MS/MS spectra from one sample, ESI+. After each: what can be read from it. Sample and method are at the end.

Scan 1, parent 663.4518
strong (>50%): [495.2648 [C30H40O4P+ (C12H24 lost)], 551.3262 [C34H48O4P+ (C8H16 lost)], 607.3878 [C38H56O4P+ (C4H8 lost)]]
medium (10-50%): [311.2895, 439.2008 [C26H32O4P+], 496.2670, 552.3329 [C34H49O4P+•], 608.3939, 663.4459 [C42H64O4P+ precursor]]
weak (<10%): [149.1316, 157.1198, 158.1316, 159.1097, 175.1312, 181.1237, 226.9571, 312.3171, 313.2016, 348.2105, 351.2338, 371.2455, 379.2585, 383.1392 [C22H24O4P+], 439.2542, 440.2226, 447.2892, 468.3080, 496.3240, 497.2646, 505.3543, 551.2697, 553.3202, 563.3644, 564.3720, 621.4200, 661.5400]
Annotation: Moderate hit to Tris(2,4-di-tert-butylphenyl)phosphate, CC(C)(C)c1ccc(OP(=O)(Oc2ccc(C(C)(C)C)cc2C(C)(C)C)Oc2ccc(C(C)(C)C)cc2C(C)(C)C)c(C(C)(C)C)c1; C42H63O4P as [M+H]+. The formula is firmer than the structure. Retention time: 12.7 min.

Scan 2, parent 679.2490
strong (>50%): [365.1347]
medium (10-50%): [337.1032, 366.1381]
weak (<10%): [163.0781 [C7H15O2S+], 338.1032, 367.1435]
Annotation: Level 4: C27H42N4O14S | [M+H]+. Retention time: 0.1 min.

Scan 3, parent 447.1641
strong (>50%): [149.0593 [C9H9O2+]]
medium (10-50%): [105.0326 [C7H5O+], 149.0210, 150.0631]
weak (<10%): [100.9922, 105.0670, 114.0682, 119.0034, 121.0671, 132.1017, 133.0652 [C9H9O+], 149.0978, 150.0238, 151.0233 [C4H7O6+], 163.0747 [C10H11O2+], 167.1045, 189.0217, 194.0934, 195.0670, 197.0125, 209.0977, 221.1147, 229.0645 [C17H9O+], 233.0750, 234.0875, 253.1498, 267.1407, 294.8260, 325.1263 [C16H21O7+ (C7H6O2 lost)], 327.1394, 341.7965, 377.1600, 388.9805, 427.1035, 440.1296, 445.2790]
Annotation: Composition C23H27O9+; not identified further. Another ion of the same compound would help confirm this. (p = 0.94). Retention time: 5.4 min.

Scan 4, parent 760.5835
strong (>50%): [184.0718 [C9H12O4+•], 760.5865 [C42H83NO8P+ precursor]]
medium (10-50%): [185.0757, 226.9535]
weak (<10%): [117.0929, 158.9676, 175.1303, 184.1221, 192.1637, 197.1116, 216.9230, 267.3268, 291.2121, 298.2704, 307.7371, 313.2729, 352.9062, 357.7714, 362.9258, 397.3803, 420.8884, 422.8815, 430.9185, 453.3384, 488.8696, 505.3262, 575.4897, 577.5114, 578.5234, 580.4379, 663.6293, 706.0615, 738.5073, 756.5609, 757.5607, 758.5568]
Annotation: [M+H]+ of PC 34:1, C42H82NO8P (rule-based lipid annotation). Only the total of carbons and double bonds is known. Retention time: 13.3 min.

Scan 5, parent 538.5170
strong (>50%): [264.2661, 265.2709]
medium (10-50%): [213.0973, 282.2784 [C18H36NO+]]
weak (<10%): [139.1135, 158.9662, 205.1599, 213.1543, 225.0760, 237.2379, 252.2689 [C17H34N+], 279.2209, 338.0957, 365.1345, 471.2974, 521.5192, 535.3379]
Annotation: Level 3: Cer 18:1;O2/16:0 | C34H67NO3 | [M+H]+. Retention time: 12.5 min.

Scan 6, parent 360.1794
strong (>50%): [105.0331 [C7H5O+]]
medium (10-50%): [106.0363, 163.0740 [C10H11O2+ (C10H15NO3 lost)]]
weak (<10%): [99.0425, 105.0630, 119.0816, 123.0537, 139.1111 [C9H15O+], 147.1156, 149.0584 [C9H9O2+], 159.1168 [C12H15+], 161.1766, 164.0771, 179.9718, 186.9882, 187.0957, 193.0974, 199.1027, 201.0463, 203.1576, 209.0563, 220.9250, 231.0170, 231.0543, 235.0896, 249.0449, 253.8944, 258.1160, 259.2467, 279.1376 [C19H19O2+ (CH7NO3 lost)], 311.1495, 327.2254, 333.2486, 333.9616, 336.8759, 358.2630]
Annotation: Composition C20H26NO5+; not identified further. (p = 0.93). Retention time: 5.6 min.

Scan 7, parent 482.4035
strong (>50%): [133.0856, 177.1113, 283.1725]
medium (10-50%): [85.1003 [C6H13+], 89.0600, 134.0909, 183.2106 [C13H27+], 195.1252 [C11H17NO2+•], 239.1479 [C10H23O6+], 284.1702 [C11H26NO7+ (C14H30 lost)], 315.2786, 465.3762 [C25H53O7+ (NH3 lost)]]
weak (<10%): [83.0827, 90.0666, 97.0990, 107.0848 [C8H11+], 111.1184, 113.1339, 117.0912 [C6H13O2+], 127.1452, 135.0984, 142.9376, 167.0584, 173.0928, 178.1099, 221.1316, 247.1318, 251.0773, 303.1047, 309.1976, 348.9047, 359.1716, 363.1177, 450.2775, 450.7889, 467.3886]
Annotation: Ion C25H56NO7+, likely [M+NH4]+ of C25H52O7; structure open. (p = 0.94). Retention time: 7.6 min.
Structure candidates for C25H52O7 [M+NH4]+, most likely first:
  CCCCCCCCCCCCCOCCOCCOCCOCCOCCOCCO (0.30)
  CC(C)CCCCCCCCCCOCCOCCOCCOCCOCCOCCO (0.12)
  other (0.58)

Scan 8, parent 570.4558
strong (>50%): [133.0861 [C6H13O3+]]
medium (10-50%): [89.0598 [C4H9O2+], 177.1109 [C8H17O4+], 221.1358, 233.0753, 371.2272 [C16H35O9+ (C13H29N lost)], 553.4337, 567.2182, 568.2202]
weak (<10%): [85.1059, 95.0860 [C7H11+], 99.1227, 111.1143, 113.1354, 125.0996, 125.1432, 127.1448, 149.0604, 175.0936, 176.0888, 178.1118, 183.2128, 195.1212 [C8H19O5+], 328.2037, 333.2990, 347.1094, 353.2010, 372.2321, 377.2025, 445.2021, 446.1875, 449.0636, 509.3917, 554.4355, 567.3492, 570.4573 [C29H64NO9+ precursor]]
Annotation: Ion C29H64NO9+, likely [M+NH4]+ of C29H60O9; structure open. (p = 0.95). Retention time: 7.4 min.
Structure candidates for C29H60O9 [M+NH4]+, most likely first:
  CCCCCCCCCCCCCOCCOCCOCCOCCOCCOCCOCCOCCO (0.41)
  CC(C)CCCCCCCCCCOCCOCCOCCOCCOCCOCCOCCOCCO (0.05)
  other (0.54)

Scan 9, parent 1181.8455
strong (>50%): [411.3602 [C29H47O+], 591.4254]
medium (10-50%): [412.3661, 429.3730 [C29H49O2+], 592.4293]
weak (<10%): [85.0336, 87.0472, 233.1474, 290.1427, 343.2229, 411.2992, 411.4297, 412.4455, 413.3690, 430.3768, 431.2764, 443.2216, 527.2468, 582.6381, 591.3489, 593.4270, 611.2902, 716.3828, 729.3116, 764.3427, 775.2796, 1061.5634]
Annotation: Composition C70H117O14+; not identified further. (p = 0.92). Retention time: 8.3 min.

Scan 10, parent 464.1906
strong (>50%): [149.0599 [C9H9O2+]]
medium (10-50%): [105.0339 [C7H5O+], 149.0227 [C8H5O3+], 150.0650]
weak (<10%): [104.9649, 107.0614, 121.0301, 125.0641, 132.9011, 135.1167, 149.1231, 177.0959, 193.0492 [C10H9O4+], 193.0862, 199.0439, 215.0229, 217.0740, 220.1287, 221.1150, 233.0788, 233.1292, 243.0592, 247.0465, 251.0876, 267.0612, 283.0619, 287.0494, 305.1306, 312.9846, 337.0548, 344.9197, 367.1427, 396.0812, 415.1704, 431.1966, 461.2538]
Annotation: Ion C23H30NO9+, likely [M+NH4]+ of C23H26O9; structure open. (p = 0.93). Retention time: 5.4 min.
Structure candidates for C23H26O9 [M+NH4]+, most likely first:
  O=C(OCCOCCOC(=O)c1ccccc1C(=O)OCCOCCO)c1ccccc1 (in silico) (0.23)
  other (0.77)

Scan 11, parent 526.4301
strong (>50%): [89.0600, 133.0859]
medium (10-50%): [177.1129, 327.1997 [C14H31O8+ (C13H29N lost)], 509.4034 [C27H57O8+ (NH3 lost)]]
weak (<10%): [85.1011 [C6H13+], 87.0437 [C4H7O2+], 89.0910, 90.0643, 97.1003, 99.1160, 107.0706, 111.1154, 113.1307, 117.0925, 125.1331, 127.1482 [C9H19+], 133.1216, 134.0888, 141.1630, 142.1674, 151.0962, 178.1150, 183.2098 [C13H27+], 184.2128, 195.1204, 221.1369, 227.2399, 239.1498, 271.2608, 283.1782, 315.2876, 328.2029, 329.2061, 510.4064, 526.4329 [C27H60NO8+ precursor]]
Annotation: Ion C27H60NO8+, likely [M+NH4]+ of C27H56O8; structure open. Likely class: Organooxygen compounds. (p = 0.94). Retention time: 7.7 min.
Structure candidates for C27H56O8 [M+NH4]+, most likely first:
  CCCCCCCCCCCCCOCCOCCOCCOCCOCCOCCOCCO (0.19)
  CCCCCCCCCCCC(C)OCCOCCOCCOCCOCCOCCOCCO (in silico) (0.10)
  other (0.71)

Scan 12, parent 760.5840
strong (>50%): [184.0730 [C5H15NO4P+]]
medium (10-50%): [758.5742, 760.5844 [C42H83NO8P+ precursor]]
weak (<10%): [87.0465, 157.1185, 175.1327 [C9H19O3+], 185.0756, 197.1172, 216.1650, 226.9515, 233.1757, 267.1784, 270.7187, 280.2454, 291.2128, 293.2130, 329.2441, 331.2012, 331.2489, 362.9242, 364.2528, 367.2697, 420.7952, 420.8854, 422.8828, 427.3012, 445.2391, 488.8567, 495.7888, 577.5169 [C37H69O4+ (C5H14NO4P lost)], 578.5152, 616.4531, 679.4667, 698.5001, 737.5032, 757.5599]
Annotation: PC 34:1, C42H82NO8P, [M+H]+; phosphatidylcholine by its class-specific fragments. Retention time: 13.2 min.

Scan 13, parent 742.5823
strong (>50%): [262.2516 [C18H32N+]]
medium (10-50%): [263.2560, 309.2777 [C20H37O2+], 544.5044, 545.5064, 562.5128, 563.5205]
weak (<10%): [95.0724, 121.0964, 133.0873, 149.1289, 184.0754 [C12H10NO+], 190.0899, 217.1223, 233.2227, 245.2263 [C18H29+], 246.2294, 250.2457, 263.1954, 280.2659, 281.2664, 393.3362, 429.3343, 532.5049, 533.5060, 544.4408, 546.5270, 615.4875, 621.4083, 724.5596, 725.5717, 738.5857, 739.5964, 740.4993, 740.5688, 742.5755]
Annotation: Ion C42H80NO9+, likely [M+H]+ of C42H79NO9; structure open. Likely class: Sphingolipids. (p = 0.94). Retention time: 10.8 min.

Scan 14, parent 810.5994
strong (>50%): [184.0732 [C5H15NO4P+]]
medium (10-50%): [185.0774, 365.1287 [C22H22O3P+]]
weak (<10%): [90.9731, 135.1138, 139.1101, 146.9880, 159.1360, 185.1693, 186.0821, 214.1222 [C14H16NO+], 226.9587, 246.1622, 265.2498, 278.9028, 288.9230, 306.9030, 325.9516, 362.8485, 366.1279, 368.8686, 462.9827, 464.7330, 519.1541, 576.2902, 582.7997, 605.5589 [C36H78O4P+], 626.4669, 627.5270, 628.5323, 631.7713, 686.5126 [C38H73NO7P+ (C8H12O lost)], 694.1103, 749.4926, 768.9037, 808.6071]
Annotation: [M+H]+ of PC 38:4, C46H84NO8P (rule-based lipid annotation). Retention time: 13.3 min.

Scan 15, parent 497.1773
strong (>50%): [233.0776 [C11H14NaO4+], 381.0933 [C19H18NaO7+ (C6H12O2 lost)], 497.1758 [C25H30NaO9+ precursor]]
medium (10-50%): [234.0800, 382.0950]
weak (<10%): [79.0522, 99.0811, 129.0515, 130.0579, 145.0178, 149.0611, 163.1155, 165.0910, 179.0811, 190.9233, 194.0924, 207.1237, 233.2056, 235.0792, 251.1459, 257.0630, 261.1072, 261.1446, 262.1087, 263.1638, 268.1025, 277.0644, 278.0688, 305.0986, 337.1033, 344.8778, 373.8914, 375.0871, 375.1427, 379.1275, 477.1258]
Annotation: Ion C25H30NaO9+, likely [M+Na]+ of C25H30O9; structure open. (p = 0.91). Retention time: 6.0 min.

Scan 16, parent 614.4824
strong (>50%): [133.0856 [C6H13O3+]]
medium (10-50%): [89.0603 [C4H9O2+], 177.1118 [C8H17O4+], 319.2223, 337.1002, 415.2526 [C18H39O10+ (C13H29N lost)], 597.4562 [C31H65O10+ (NH3 lost)], 614.4815 [C31H68NO10+ precursor]]
weak (<10%): [85.1021, 88.0476, 99.1210, 111.1183, 117.0965, 127.1423, 134.0938, 149.0568, 175.0969 [C8H15O4+], 178.1178, 183.2142, 195.1149, 221.1358, 222.1384, 239.1462, 265.1668, 283.1749 [C12H27O7+], 284.1773, 315.2844, 316.2930, 320.2295, 327.1936, 355.2370, 372.2306, 375.2443, 379.1545, 598.4628, 599.4610]
Annotation: Ion C31H68NO10+, likely [M+NH4]+ of C31H64O10; structure open. Likely class: Organooxygen compounds. (p = 0.96). Retention time: 7.4 min.
Structure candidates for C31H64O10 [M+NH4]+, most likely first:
  CCCCCCCCCCCCCOCCOCCOCCOCCOCCOCCOCCOCCOCCO (0.16)
  CC(C)CCCCCCCCCCOCCOCCOCCOCCOCCOCCOCCOCCOCCO (0.05)
  other (0.79)

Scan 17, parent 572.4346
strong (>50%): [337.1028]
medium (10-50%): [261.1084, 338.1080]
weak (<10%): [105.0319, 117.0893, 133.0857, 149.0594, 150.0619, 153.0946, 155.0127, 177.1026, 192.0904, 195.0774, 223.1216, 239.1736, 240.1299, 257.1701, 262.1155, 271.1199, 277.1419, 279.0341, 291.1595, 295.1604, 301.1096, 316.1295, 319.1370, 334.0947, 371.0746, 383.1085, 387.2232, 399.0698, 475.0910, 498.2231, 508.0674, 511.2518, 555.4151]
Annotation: No confident match or formula. Retention time: 6.5 min.

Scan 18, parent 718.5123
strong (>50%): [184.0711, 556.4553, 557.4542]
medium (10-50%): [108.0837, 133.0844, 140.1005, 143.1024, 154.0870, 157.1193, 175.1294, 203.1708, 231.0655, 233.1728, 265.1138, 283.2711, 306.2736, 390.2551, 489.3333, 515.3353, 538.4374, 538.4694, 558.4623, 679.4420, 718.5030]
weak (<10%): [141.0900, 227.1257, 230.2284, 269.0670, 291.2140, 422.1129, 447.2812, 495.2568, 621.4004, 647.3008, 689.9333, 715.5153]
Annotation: No confident match or formula. Retention time: 9.3 min.

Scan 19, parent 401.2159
strong (>50%): [123.0081, 141.0186 [C6H5O4+]]
medium (10-50%): [159.0276 [C6H7O5+], 169.0127 [C7H5O5+], 187.0227 [C7H7O6+]]
weak (<10%): [95.0124, 97.0287, 99.0063, 105.0332, 113.0239 [C5H5O3+], 113.0543, 124.0118, 125.0235, 142.0209, 143.0312, 150.9995, 160.0225, 161.0352, 163.0729, 170.0137, 187.0993, 188.0302, 197.0090, 197.1384, 215.0192, 215.0842, 225.0761, 229.1523, 246.1174, 267.1406, 304.0020, 319.1929, 367.1794]
Annotation: Ion C20H33O8+, likely [M+H]+ of C20H32O8; structure open. (p = 0.92). Retention time: 7.3 min.

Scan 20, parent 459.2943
strong (>50%): [127.0390 [C6H7O3+], 199.0230 [C8H7O6+]]
medium (10-50%): [153.0173 [C7H5O4+], 171.0286 [C7H7O5+], 217.0334 [C8H9O7+], 457.3518]
weak (<10%): [93.0687 [C7H9+], 99.0441, 107.0829, 109.0272 [C6H5O2+], 119.0828, 121.1030, 125.0239 [C6H5O3+], 129.0466, 135.1216, 147.0310, 147.1164 [C11H15+], 154.0250, 157.0140, 157.1335, 159.1131, 167.0561, 172.0315, 181.0138, 183.0165, 183.1115, 189.1257, 199.1542, 200.0252, 255.1667, 269.1384, 283.0820, 337.1940, 378.2916, 421.3452, 457.2876]
Annotation: Ion C24H43O8+, likely [M+H]+ of C24H42O8; structure open. (p = 0.93). Retention time: 8.6 min.
Structure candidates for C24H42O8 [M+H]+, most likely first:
  tetrabutyl butane-1,2,3,4-tetracarboxylate, CCCCOC(=O)CC(C(=O)OCCCC)C(CC(=O)OCCCC)C(=O)OCCCC (0.09)
  tetrakis(2-methylpropyl) butane-1,2,3,4-tetracarboxylate, CC(C)COC(=O)CC(C(=O)OCC(C)C)C(CC(=O)OCC(C)C)C(=O)OCC(C)C (0.04)
  other (0.87)

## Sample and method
Species: Homo sapiens
MS platform: maXis
Study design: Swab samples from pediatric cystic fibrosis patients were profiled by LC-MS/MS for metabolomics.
Clinical group: pediatric cystic fibrosis
Method: maXis LC-MS/MS
Project: Pediatric CF samples
